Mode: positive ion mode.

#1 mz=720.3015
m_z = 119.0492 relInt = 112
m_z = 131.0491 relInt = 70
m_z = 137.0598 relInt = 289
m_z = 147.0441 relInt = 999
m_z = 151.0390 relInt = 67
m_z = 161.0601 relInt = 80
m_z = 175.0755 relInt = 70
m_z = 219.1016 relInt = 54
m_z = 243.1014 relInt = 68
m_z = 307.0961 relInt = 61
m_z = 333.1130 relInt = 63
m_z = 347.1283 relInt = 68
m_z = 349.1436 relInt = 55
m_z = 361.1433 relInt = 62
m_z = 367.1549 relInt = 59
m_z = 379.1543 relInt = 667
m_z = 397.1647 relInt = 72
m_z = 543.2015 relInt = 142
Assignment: Ion C39H46NO12+, likely [M+NH4]+ of C39H42O12; structure open. Estimated probability 0.99. It comes off at 3.9 min.
Peak assignments: m/z 119.0492 C8H7O+ | m/z 131.0491 C9H7O+ | m/z 137.0598 C8H9O2+ | m/z 147.0441 C9H7O2+ | m/z 151.0390 C8H7O3+ | m/z 161.0601 C10H9O2+ | m/z 175.0755 C11H11O2+ | m/z 219.1016 C13H15O3+ | m/z 243.1014 C15H15O3+ | m/z 307.0961 C19H15O4+ | m/z 333.1130 C21H17O4+ | m/z 347.1283 C22H19O4+ | m/z 349.1436 C22H21O4+ | m/z 361.1433 C23H21O4+ | m/z 367.1549 C22H23O5+ | m/z 379.1543 C23H23O5+ | m/z 397.1647 C23H25O6+ | m/z 543.2015 C32H31O8+

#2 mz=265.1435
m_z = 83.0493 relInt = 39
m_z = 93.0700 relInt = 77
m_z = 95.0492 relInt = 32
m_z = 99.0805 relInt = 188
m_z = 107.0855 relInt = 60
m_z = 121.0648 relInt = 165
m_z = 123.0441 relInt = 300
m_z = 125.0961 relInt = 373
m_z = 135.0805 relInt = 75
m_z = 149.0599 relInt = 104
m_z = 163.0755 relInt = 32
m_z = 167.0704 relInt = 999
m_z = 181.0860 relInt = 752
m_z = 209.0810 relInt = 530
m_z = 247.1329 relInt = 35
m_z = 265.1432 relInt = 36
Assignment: Ion formula C15H21O4+; adduct and structure open. Estimated probability 1.00. It comes off at 3.9 min.
Peak assignments: m/z 93.0700 C7H9+ | m/z 99.0805 C6H11O+ | m/z 107.0855 C8H11+ | m/z 121.0648 C8H9O+ | m/z 123.0441 C7H7O2+ | m/z 125.0961 C8H13O+ | m/z 135.0805 C9H11O+ | m/z 149.0599 C9H9O2+ | m/z 167.0704 C9H11O3+ loss of C6H10O | m/z 181.0860 C10H13O3+ loss of C5H8O | m/z 209.0810 C11H13O4+ loss of C4H8 | m/z 265.1432 C15H21O4+ (precursor)

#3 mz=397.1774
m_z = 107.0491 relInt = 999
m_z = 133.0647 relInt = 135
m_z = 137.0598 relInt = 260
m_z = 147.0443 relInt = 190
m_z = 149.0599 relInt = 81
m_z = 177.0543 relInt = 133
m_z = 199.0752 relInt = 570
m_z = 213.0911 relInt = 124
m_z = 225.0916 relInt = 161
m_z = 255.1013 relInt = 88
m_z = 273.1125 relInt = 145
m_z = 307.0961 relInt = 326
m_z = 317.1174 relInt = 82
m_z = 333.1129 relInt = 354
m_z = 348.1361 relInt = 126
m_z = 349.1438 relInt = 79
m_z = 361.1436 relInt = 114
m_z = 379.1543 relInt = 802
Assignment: No confident match or formula. It comes off at 3.9 min.

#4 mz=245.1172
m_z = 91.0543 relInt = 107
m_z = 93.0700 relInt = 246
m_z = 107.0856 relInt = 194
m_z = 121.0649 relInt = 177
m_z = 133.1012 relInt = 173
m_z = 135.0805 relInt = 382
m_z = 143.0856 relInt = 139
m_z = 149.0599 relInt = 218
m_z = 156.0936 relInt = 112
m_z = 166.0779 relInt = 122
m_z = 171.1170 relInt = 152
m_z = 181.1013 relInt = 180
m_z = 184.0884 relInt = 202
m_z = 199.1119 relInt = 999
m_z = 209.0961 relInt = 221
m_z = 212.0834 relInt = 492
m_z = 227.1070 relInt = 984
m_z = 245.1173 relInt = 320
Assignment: Ion formula C15H17O3+; adduct and structure open. Estimated probability 1.00. It comes off at 3.9 min.
Peak assignments: m/z 91.0543 C7H7+ | m/z 93.0700 C7H9+ | m/z 107.0856 C8H11+ | m/z 121.0649 C8H9O+ | m/z 133.1012 C10H13+ | m/z 135.0805 C9H11O+ | m/z 143.0856 C11H11+ | m/z 149.0599 C9H9O2+ loss of C6H8O | m/z 156.0936 C12H12+• | m/z 166.0779 C13H10+• | m/z 171.1170 C13H15+ loss of C2H2O3 | m/z 181.1013 C14H13+ loss of CH2O2 + H2O | m/z 184.0884 C13H12O+• | m/z 199.1119 C14H15O+ loss of CH2O2 | m/z 209.0961 C15H13O+ loss of 2 H2O | m/z 212.0834 C14H12O2+• | m/z 227.1070 C15H15O2+ loss of H2O | m/z 245.1173 C15H17O3+ (precursor)

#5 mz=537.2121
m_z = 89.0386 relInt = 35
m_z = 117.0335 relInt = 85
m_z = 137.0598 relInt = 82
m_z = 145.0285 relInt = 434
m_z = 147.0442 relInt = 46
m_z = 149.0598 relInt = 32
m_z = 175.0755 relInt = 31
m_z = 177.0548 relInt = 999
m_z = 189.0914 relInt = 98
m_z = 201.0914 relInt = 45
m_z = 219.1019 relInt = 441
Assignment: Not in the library, but it fragments like 4-(acetyloxy)-2,3-bis[(4-hydroxy-3-methoxyphenyl)methyl]butyl (2E)-3-(4-hydroxy-3-methoxyphenyl)prop-2-enoate (COc1cc(C=CC(=O)OCC(Cc2ccc(O)c(OC)c2)C(COC(C)=O)Cc2ccc(O)c(OC)c2)ccc1O) offset by -44.0262 = -C2H4O. Formula C30H32O9, [M+H]+. The formula is firmer than the structure. It comes off at 3.9 min.
Peak assignments: m/z 89.0386 C7H5+ | m/z 117.0335 C8H5O+ | m/z 137.0598 C8H9O2+ | m/z 145.0285 C9H5O2+ | m/z 149.0598 C9H9O2+ | m/z 175.0755 C11H11O2+ | m/z 177.0548 C10H9O3+ | m/z 189.0914 C12H13O2+

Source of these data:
Source: Cucumis melo
Instrument: Q Exactive
Material: root
Treatment: Bacillus FZB42
Project: bacterized plants
Keywords: Bacterized plants
